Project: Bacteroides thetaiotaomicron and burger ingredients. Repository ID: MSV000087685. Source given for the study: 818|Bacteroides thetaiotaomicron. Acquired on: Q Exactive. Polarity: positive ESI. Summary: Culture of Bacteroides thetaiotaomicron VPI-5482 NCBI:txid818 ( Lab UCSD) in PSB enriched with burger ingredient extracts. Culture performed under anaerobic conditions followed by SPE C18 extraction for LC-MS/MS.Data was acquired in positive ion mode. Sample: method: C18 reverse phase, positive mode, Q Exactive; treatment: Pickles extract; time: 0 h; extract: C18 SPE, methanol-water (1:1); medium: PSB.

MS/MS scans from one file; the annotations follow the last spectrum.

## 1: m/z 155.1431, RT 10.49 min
strong (>30%): 67.0546 [C5H7+] 71.0495 [C4H7O+]
medium (5-30%): 81.0701 [C6H9+] 109.1013 [C8H13+]
weak (<5%): 55.0548 [C4H7+] 83.0857 95.0856 113.9638
## 2: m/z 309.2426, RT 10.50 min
strong (>30%): 67.0547 [C5H7+] 71.0859 [C5H11+] 81.0701 [C6H9+] 93.0700 [C7H9+] 95.0856 [C7H11+] 99.0806 [C6H11O+] 107.0856 [C8H11+] 125.0962 [C8H13O+] 135.1169 [C10H15+] 277.2166 [C18H29O2+] 291.1960
medium (5-30%): 69.0703 [C5H9+] 79.0545 [C6H7+] 83.0858 [C6H11+] 97.1013 [C7H13+] 105.0699 [C8H9+] 109.1013 [C8H13+] 121.1013 [C9H13+] 123.0805 [C8H11O+] 133.1012 [C10H13+] 147.1169 [C11H15+] 149.0962 [C10H13O+] 151.1121 [C10H15O+] 161.1327 [C12H17+] 165.1276 [C11H17O+] 193.1224 [C12H17O2+] 273.1851 309.2426 [C19H33O3+ precursor]
## 3: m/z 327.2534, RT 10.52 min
strong (>30%): 67.0547 [C5H7+] 69.0703 [C5H9+] 81.0701 [C6H9+] 93.0700 [C7H9+] 95.0856 [C7H11+] 97.1014 [C7H13+] 107.0856 [C8H11+] 109.1013 [C8H13+] 121.1014 [C9H13+] 123.0805 125.0963 [C8H13O+] 135.1170 [C10H15+] 155.1068 [C9H15O2+] 277.2166 [C18H29O2+] 295.2267 [C18H31O3+] 309.2417
medium (5-30%): 55.0548 [C4H7+] 79.0545 [C6H7+] 83.0857 [C6H11+] 109.0649 119.0855 [C9H11+] 133.1014 [C10H13+] 137.0960 [C9H13O+] 139.1119 [C9H15O+] 147.1168 [C11H15+] 149.1326 [C11H17+] 165.1278 [C11H17O+] 291.1964
## 4: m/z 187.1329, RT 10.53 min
strong (>30%): 67.0547 [C5H7+] 109.1013 [C8H13+] 164.0301
medium (5-30%): 81.0702 [C6H9+] 83.0858 [C6H11+] 95.0857 [C7H11+] 119.0858 [C9H11+] 137.0962 [C9H13O+] 146.0195 155.1070 [C9H15O2+] 173.1175 [C9H17O3+]
weak (<5%): 55.0548 59.0498 71.0496 [C4H7O+] 85.0650 91.0544 93.0702 111.0807
## 5: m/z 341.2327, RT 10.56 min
strong (>30%): 81.0700 [C6H9+] 83.0858 [C6H11+] 95.0854 [C7H11+] 97.1013 [C7H13+] 107.0857 [C8H11+] 119.0856 [C9H11+] 121.1010 [C9H13+] 123.0805 [C8H11O+] 125.0962 [C8H13O+] 137.0961 [C9H13O+] 171.1022 [C9H15O3+] 189.1123 [C9H17O4+] 273.1855 [C18H25O2+] 291.1960 [C18H27O3+] 323.2206
medium (5-30%): 55.0547 [C4H7+] 69.0338 [C4H5O+] 69.0703 [C5H9+] 79.0546 [C6H7+] 93.0700 [C7H9+] 105.0701 [C8H9+] 109.1014 [C8H13+] 133.1013 [C10H13+] 169.1225 [C10H17O2+] 187.1334 [C10H19O3+] 211.1333 [C12H19O3+] 255.1749 [C18H23O+] 309.2057 [C18H29O4+]
## 6: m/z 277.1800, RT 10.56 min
strong (>30%): 137.0598 [C8H9O2+]
medium (5-30%): 67.0546 [C5H7+] 79.0545 [C6H7+] 81.0701 [C6H9+] 93.0700 [C7H9+] 95.0857 [C7H11+] 107.0856 [C8H11+] 109.0648 [C7H9O+] 109.1014 [C8H13+] 111.0442 [C6H7O2+] 121.1013 [C9H13+] 133.1013 [C10H13+] 135.1169 [C10H15+] 147.1169 [C11H15+] 149.1328 [C11H17+] 161.0963 [C11H13O+] 163.1121 [C11H15O+] 203.1798 [C15H23+] 231.1748 [C16H23O+] 249.1850 [C16H25O2+] 277.1804 [C17H25O3+ precursor]
weak (<5%): 69.0703 83.0857 119.0856 [C9H11+] 149.0962 [C10H13O+] 161.1329 175.1120 [C12H15O+] 213.1641
## 7: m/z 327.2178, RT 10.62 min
strong (>30%): 81.0701 [C6H9+] 93.0700 [C7H9+] 95.0856 [C7H11+] 107.0857 [C8H11+] 121.1013 [C9H13+] 135.1169 [C10H15+] 263.2006 273.1852 [C18H25O2+] 291.1958 [C18H27O3+]
medium (5-30%): 67.0547 [C5H7+] 69.0704 [C5H9+] 79.0545 [C6H7+] 83.0857 [C6H11+] 91.0543 [C7H7+] 105.0700 [C8H9+] 109.1013 [C8H13+] 119.0855 [C9H11+] 131.0854 [C10H11+] 133.1015 [C10H13+] 137.0965 [C9H13O+] 145.1014 [C11H13+] 147.1171 [C11H15+] 149.0962 [C10H13O+] 163.1122 [C11H15O+] 245.1903 [C17H25O+] 255.1743 [C18H23O+] 277.2168 309.2065 [C18H29O4+]
## 8: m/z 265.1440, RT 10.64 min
strong (>30%): 247.1333 [C15H19O3+]
medium (5-30%): 67.0547 [C5H7+] 81.0702 [C6H9+] 93.0700 [C7H9+] 107.0493 [C7H7O+] 121.0286 [C7H5O2+] 121.0650 [C8H9O+] 131.0859 [C10H11+] 135.0442 [C8H7O2+] 141.0701 [C11H9+] 173.1328 [C13H17+] 183.1170 [C14H15+] 201.1275 [C14H17O+] 219.1380 [C14H19O2+] 229.1222 [C15H17O2+]
weak (<5%): 79.0546 [C6H7+] 91.0543 [C7H7+] 95.0491 [C6H7O+] 95.0856 [C7H11+] 107.0855 [C8H11+] 117.0697 [C9H9+] 119.0859 [C9H11+] 131.0494 133.0649 [C9H9O+] 155.0855 [C12H11+] 157.1017 [C12H13+] 159.1173 [C12H15+] 265.1434 [C15H21O4+ precursor]

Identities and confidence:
1 (155.1431): Composition C10H19O+; not identified further.
2 (309.2426): Composition C19H33O3+; not identified further. Likely class: Fatty Acyls. May be an in-source fragment of 3.
3 (327.2534): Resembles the [M+H-H2O]+ spectrum of FA 18:1;O methyl ester (m/z 295.2632); the precursor differs by +O2. (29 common, 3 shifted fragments) That gives C19H35O4+. The link is tentative.
4 (187.1329): Likely formula C10H18O3 ([M+H]+, ion C10H19O3+).
Chance of each structure for C10H18O3 [M+H]+: Methyl 9-oxononanoate, COC(=O)CCCCCCCC=O 0.33; something else 0.67
5 (341.2327): Composition C19H33O5+; not identified further. (p = 0.99)
6 (277.1800): Composition C17H25O3+; not identified further.
7 (327.2178): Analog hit: FA 18:2;O3 | [M+H-H2O]+ | delta +15.9949 | +O. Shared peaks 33, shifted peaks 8. That gives C18H31O5+. Suggests an extra oxygen (hydroxylated or oxidized form). Treat the relationship as a lead only.
8 (265.1440): Likely formula C15H20O4 ([M+H]+, ion C15H21O4+). (p = 0.82).
Chance of each structure: C=C1C(=O)OC2C1CCC(C)C(CCC(=O)O)C2(C)O as [M+H-H2O]+ 0.06; O=C(O)CCCCCCCC(=O)C=Cc1ccco1 as [M+H]+ (in silico) 0.05; 9-(2-hydroxyphenyl)-9-oxononanoic acid, O=C(O)CCCCCCCC(=O)c1ccccc1O as [M+H]+ 0.04; something else 0.85
